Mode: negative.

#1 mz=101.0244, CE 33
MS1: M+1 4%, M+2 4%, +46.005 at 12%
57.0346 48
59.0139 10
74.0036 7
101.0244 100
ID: Ion formula C4H5O3-; adduct and structure open. Eluted at 323 s.
Annotated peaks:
- m/z 57.0346 C3H5O- loss of CO2
- m/z 59.0139 C2H3O2- loss of C2H2O
- m/z 101.0244 precursor

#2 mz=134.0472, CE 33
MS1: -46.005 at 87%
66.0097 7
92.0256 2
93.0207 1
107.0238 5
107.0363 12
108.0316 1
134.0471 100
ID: Ion formula C5H4N5-; adduct and structure open. Eluted at 322 s.
Annotated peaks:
- m/z 92.0256 C4H2N3- loss of CH2N2
- m/z 107.0363 C4H3N4- loss of HCN
- m/z 134.0471 precursor

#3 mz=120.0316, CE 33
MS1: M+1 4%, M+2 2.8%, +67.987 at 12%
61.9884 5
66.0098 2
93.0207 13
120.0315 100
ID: Ion formula C4H2N5-; adduct and structure open. Eluted at 330 s.

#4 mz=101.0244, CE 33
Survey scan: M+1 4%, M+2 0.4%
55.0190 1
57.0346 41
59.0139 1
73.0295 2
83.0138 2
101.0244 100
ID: Ion formula C4H5O3-; adduct and structure open. Eluted at 328 s.
Annotated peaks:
- m/z 57.0346 C3H5O- loss of CO2
- m/z 73.0295 C3H5O2- loss of CO
- m/z 83.0138 C4H3O2- loss of H2O
- m/z 101.0244 precursor

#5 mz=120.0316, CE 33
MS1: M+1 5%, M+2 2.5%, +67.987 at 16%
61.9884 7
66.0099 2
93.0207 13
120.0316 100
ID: Ion formula C4H2N5-; adduct and structure open. Eluted at 324 s.

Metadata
MS platform: Thermo Orbitrap Exploris 120
This injection: run type: pooled QC; material: Colon; chromatography: HILIC; ACQUITY UPLC BEH Amide (150 x 2.1 mm, 1.7 μm)
Project: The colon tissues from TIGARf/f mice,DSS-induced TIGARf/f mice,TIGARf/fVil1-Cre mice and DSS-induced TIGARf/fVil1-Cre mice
